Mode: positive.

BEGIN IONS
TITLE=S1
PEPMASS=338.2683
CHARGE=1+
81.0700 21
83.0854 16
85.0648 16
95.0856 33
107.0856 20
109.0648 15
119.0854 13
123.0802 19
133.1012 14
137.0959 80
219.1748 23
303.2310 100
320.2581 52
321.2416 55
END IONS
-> Ion formula C20H36NO3+; adduct and structure open. Retention 652 s.
Assigned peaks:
  321.2416 = C20H33O3+ (loss of NH3)
  320.2581 = C20H34NO2+ (loss of H2O)
  303.2310 = C20H31O2+ (loss of H2O + NH3)
  219.1748 = C15H23O+
  137.0959 = C9H13O+
  133.1012 = C10H13+
  123.0802 = C8H11O+
  119.0854 = C9H11+
  109.0648 = C7H9O+
  107.0856 = C8H11+
  95.0856 = C7H11+
  85.0648 = C5H9O+
  83.0854 = C6H11+
  81.0700 = C6H9+

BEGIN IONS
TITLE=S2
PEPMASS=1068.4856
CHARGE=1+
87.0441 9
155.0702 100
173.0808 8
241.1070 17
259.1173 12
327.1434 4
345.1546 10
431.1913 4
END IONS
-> Likely formula C48H74O25 ([M+NH4]+, ion C48H78NO25+). Class: Carboxylic acids and derivatives. Retention 653 s.
Ranked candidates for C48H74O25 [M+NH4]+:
  CC(O)CC(=O)OC(C)CC(=O)OC(C)CC(=O)OC(C)CC(=O)OC(C)CC(=O)OC(C)CC(=O)OC(C)CC(=O)OC(C)CC(=O)OC(C)CC(=O)OC(C)CC(=O)OC(C)CC(=O)OC(C)CC(=O)O (in silico) 0.21
  not listed 0.79
Assigned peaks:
  345.1546 = C16H25O8+
  327.1434 = C16H23O7+
  259.1173 = C12H19O6+
  241.1070 = C12H17O5+
  173.0808 = C8H13O4+
  155.0702 = C8H11O3+
  87.0441 = C4H7O2+

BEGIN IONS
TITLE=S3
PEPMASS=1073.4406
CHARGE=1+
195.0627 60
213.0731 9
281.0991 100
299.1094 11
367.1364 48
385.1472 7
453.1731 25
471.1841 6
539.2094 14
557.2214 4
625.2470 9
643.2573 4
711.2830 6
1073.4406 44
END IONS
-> Likely formula C48H74O25 ([M+Na]+, ion C48H74NaO25+). Class: Carboxylic acids and derivatives. Retention 653 s.
Ranked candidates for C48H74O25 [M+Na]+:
  CC(O)CC(=O)OC(C)CC(=O)OC(C)CC(=O)OC(C)CC(=O)OC(C)CC(=O)OC(C)CC(=O)OC(C)CC(=O)OC(C)CC(=O)OC(C)CC(=O)OC(C)CC(=O)OC(C)CC(=O)OC(C)CC(=O)O (in silico) 0.22
  not listed 0.78
Assigned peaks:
  1073.4406 = C48H74NaO25+ precursor
  367.1364 = C16H24NaO8+
  299.1094 = C12H20NaO7+
  281.0991 = C12H18NaO6+
  213.0731 = C8H14NaO5+
  195.0627 = C8H12NaO4+

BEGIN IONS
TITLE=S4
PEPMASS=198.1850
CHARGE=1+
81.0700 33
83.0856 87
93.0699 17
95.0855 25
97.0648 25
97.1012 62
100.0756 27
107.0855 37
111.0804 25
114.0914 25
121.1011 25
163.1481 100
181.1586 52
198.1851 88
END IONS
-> Level 3: related to the [M+H-H2O]+ ion of 3-hydroxylauric acid, CCCCCCCCCC(O)CC(=O)O, with +HN -O (-0.9840 Da). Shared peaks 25, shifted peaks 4. Ion formula C12H24NO+. Likely change: O replaced by NH (such as acid to amide). Retention 653 s.
Assigned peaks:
  198.1851 = C12H24NO+ precursor
  181.1586 = C12H21O+ (loss of NH3)
  163.1481 = C12H19+ (loss of H2O + NH3)
  121.1011 = C9H13+ (loss of C3H11NO)
  114.0914 = C6H12NO+ (loss of C6H12)
  111.0804 = C7H11O+ (loss of C5H13N)
  107.0855 = C8H11+ (loss of C4H13NO)
  100.0756 = C5H10NO+ (loss of C7H14)
  97.1012 = C7H13+
  97.0648 = C6H9O+
  95.0855 = C7H11+
  93.0699 = C7H9+
  83.0856 = C6H11+
  81.0700 = C6H9+

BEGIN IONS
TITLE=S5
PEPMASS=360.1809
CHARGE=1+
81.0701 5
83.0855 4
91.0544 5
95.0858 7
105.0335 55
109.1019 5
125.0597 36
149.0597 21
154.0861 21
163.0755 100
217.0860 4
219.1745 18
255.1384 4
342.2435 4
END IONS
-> Ion formula C20H26NO5+; adduct and structure open. Retention 657 s.
Assigned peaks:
  219.1745 = C15H23O+
  163.0755 = C10H11O2+
  154.0861 = C8H12NO2+
  149.0597 = C9H9O2+
  125.0597 = C7H9O2+
  109.1019 = C8H13+
  105.0335 = C7H5O+
  95.0858 = C7H11+
  91.0544 = C7H7+
  81.0701 = C6H9+

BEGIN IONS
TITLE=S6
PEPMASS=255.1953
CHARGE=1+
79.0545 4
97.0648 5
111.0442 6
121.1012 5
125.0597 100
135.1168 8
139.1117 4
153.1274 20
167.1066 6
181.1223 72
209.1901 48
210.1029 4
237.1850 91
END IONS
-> Ion formula C15H27O3+; adduct and structure open. Retention 657 s.
Assigned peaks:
  237.1850 = C15H25O2+ (loss of H2O)
  209.1901 = C14H25O+ (loss of CH2O2)
  181.1223 = C11H17O2+ (loss of C4H10O)
  167.1066 = C10H15O2+ (loss of C5H12O)
  153.1274 = C10H17O+
  135.1168 = C10H15+
  125.0597 = C7H9O2+
  121.1012 = C9H13+
  111.0442 = C6H7O2+
  97.0648 = C6H9O+

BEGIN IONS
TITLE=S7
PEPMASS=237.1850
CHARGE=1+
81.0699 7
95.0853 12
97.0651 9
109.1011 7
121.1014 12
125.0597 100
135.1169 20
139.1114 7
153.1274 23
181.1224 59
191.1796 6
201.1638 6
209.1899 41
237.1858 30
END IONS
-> Ion formula C15H25O2+; adduct and structure open. May be an in-source fragment of S6. Retention 658 s.
Assigned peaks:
  237.1858 = C15H25O2+ precursor
  209.1899 = C14H25O+ (loss of CO)
  201.1638 = C15H21+ (loss of 2 H2O)
  191.1796 = C14H23+ (loss of CH2O2)
  181.1224 = C11H17O2+ (loss of C4H8)
  153.1274 = C10H17O+ (loss of C5H8O)
  139.1114 = C9H15O+ (loss of C6H10O)
  135.1169 = C10H15+
  125.0597 = C7H9O2+
  121.1014 = C9H13+
  109.1011 = C8H13+
  97.0651 = C6H9O+
  95.0853 = C7H11+
  81.0699 = C6H9+

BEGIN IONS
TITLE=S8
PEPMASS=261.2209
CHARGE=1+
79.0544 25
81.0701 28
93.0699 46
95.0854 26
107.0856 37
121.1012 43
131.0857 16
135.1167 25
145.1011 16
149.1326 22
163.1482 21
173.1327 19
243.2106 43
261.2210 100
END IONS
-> Ion formula C18H29O+; adduct and structure open. Class: Fatty Acyls. Retention 659 s.
Assigned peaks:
  261.2210 = C18H29O+ precursor
  243.2106 = C18H27+ (loss of H2O)
  173.1327 = C13H17+ (loss of C5H12O)
  163.1482 = C12H19+ (loss of C6H10O)
  149.1326 = C11H17+
  145.1011 = C11H13+
  135.1167 = C10H15+
  131.0857 = C10H11+
  121.1012 = C9H13+
  107.0856 = C8H11+
  95.0854 = C7H11+
  93.0699 = C7H9+
  81.0701 = C6H9+
  79.0544 = C6H7+
